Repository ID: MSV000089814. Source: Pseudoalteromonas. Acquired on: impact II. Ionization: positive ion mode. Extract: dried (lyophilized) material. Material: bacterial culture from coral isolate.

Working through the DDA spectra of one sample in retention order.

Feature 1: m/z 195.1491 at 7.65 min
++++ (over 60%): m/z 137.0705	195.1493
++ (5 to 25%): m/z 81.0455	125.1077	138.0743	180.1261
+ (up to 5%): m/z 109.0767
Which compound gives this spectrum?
Composition C11H19N2O+; not identified further.
Assigned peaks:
  81.0455 = C4H5N2+
  109.0767 = C6H9N2+
  125.1077 = C7H13N2+
  137.0705 = C7H9N2O+
  195.1493 = C11H19N2O+ precursor

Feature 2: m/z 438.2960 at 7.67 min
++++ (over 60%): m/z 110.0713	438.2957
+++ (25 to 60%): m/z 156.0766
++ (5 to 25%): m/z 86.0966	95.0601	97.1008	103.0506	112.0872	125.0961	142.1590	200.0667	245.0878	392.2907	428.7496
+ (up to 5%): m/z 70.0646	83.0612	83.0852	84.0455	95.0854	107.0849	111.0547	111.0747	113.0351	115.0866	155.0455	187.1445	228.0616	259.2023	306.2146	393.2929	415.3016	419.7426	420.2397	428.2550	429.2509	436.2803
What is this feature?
Ion C23H40N3O5+, likely [M+H]+ of C23H39N3O5; structure open.
Assigned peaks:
  70.0646 = C4H8N+
  83.0612 = C4H7N2+
  86.0966 = C5H12N+
  95.0601 = C5H7N2+
  97.1008 = C7H13+
  103.0506 = C3H7N2O2+
  107.0849 = C8H11+
  110.0713 = C5H8N3+
  112.0872 = C5H10N3+
  125.0961 = C8H13O+
  142.1590 = C9H20N+
  156.0766 = C6H10N3O2+
  200.0667 = C7H10N3O4+
  228.0616 = C8H10N3O5+
  392.2907 = C22H38N3O3+
  438.2957 = C23H40N3O5+ precursor
Possible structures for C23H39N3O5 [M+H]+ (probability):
  O=C(O)CCCCCCCCCCCCCCCC(=O)NC(Cc1cnc[nH]1)C(=O)O (in silico): 0.12
  CCCCCCCCOC(=O)CCCCCCCC(=O)NC(Cc1cnc[nH]1)C(=O)O (in silico): 0.04
  not listed: 0.84

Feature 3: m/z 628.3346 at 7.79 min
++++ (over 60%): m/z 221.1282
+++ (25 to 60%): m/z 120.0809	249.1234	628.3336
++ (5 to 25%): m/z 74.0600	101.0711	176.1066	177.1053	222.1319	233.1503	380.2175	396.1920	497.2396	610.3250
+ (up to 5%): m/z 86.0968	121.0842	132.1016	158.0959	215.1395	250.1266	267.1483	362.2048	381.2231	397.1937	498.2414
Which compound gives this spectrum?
Ion C32H46N5O8+, likely [M+H]+ of C32H45N5O8; structure open. Likely class: Carboxylic acids and derivatives.
Assigned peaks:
  74.0600 = C3H8NO+
  86.0968 = C5H12N+
  101.0711 = C4H9N2O+
  120.0809 = C8H10N+
  132.1016 = C6H14NO2+
  176.1066 = C11H14NO+
  221.1282 = C12H17N2O2+
  233.1503 = C10H21N2O4+
  249.1234 = C13H17N2O3+
  380.2175 = C19H30N3O5+
  396.1920 = C22H26N3O4+
  497.2396 = C26H33N4O6+
  610.3250 = C32H44N5O7+
  628.3336 = C32H46N5O8+ precursor
Possible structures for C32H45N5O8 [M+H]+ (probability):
  CC(C)CC(NC(=O)C(NC(=O)C(Cc1ccccc1)NC(=O)C(Cc1ccccc1)NC(=O)C(N)C(C)O)C(C)O)C(=O)O (in silico): 0.09
  CCC(C)C(NC(=O)C(NC(=O)C(Cc1ccccc1)NC(=O)C(Cc1ccccc1)NC(=O)C(N)C(C)O)C(C)O)C(=O)O (in silico): 0.08
  not listed: 0.83

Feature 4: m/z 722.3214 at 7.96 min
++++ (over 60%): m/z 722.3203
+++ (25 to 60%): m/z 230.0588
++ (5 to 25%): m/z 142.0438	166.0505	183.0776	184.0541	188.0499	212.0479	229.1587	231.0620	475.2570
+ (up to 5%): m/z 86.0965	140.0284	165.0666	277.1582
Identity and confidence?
Unassigned.

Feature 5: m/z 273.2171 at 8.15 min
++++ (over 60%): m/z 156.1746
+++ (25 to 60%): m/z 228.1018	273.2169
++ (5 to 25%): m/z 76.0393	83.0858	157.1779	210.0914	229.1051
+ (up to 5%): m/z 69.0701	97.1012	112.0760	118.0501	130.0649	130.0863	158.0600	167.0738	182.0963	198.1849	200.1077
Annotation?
Ion C14H29N2O3+, likely [M+H]+ of C14H28N2O3; structure open.
Assigned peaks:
  76.0393 = C2H6NO2+
  83.0858 = C6H11+
  97.1012 = C7H13+
  130.0863 = C6H12NO2+
  156.1746 = C10H22N+
  273.2169 = C14H29N2O3+ precursor
Possible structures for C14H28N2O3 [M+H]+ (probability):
  CCCCCCCCCC(N)CC(=O)NCC(=O)O (in silico): 0.20
  not listed: 0.80
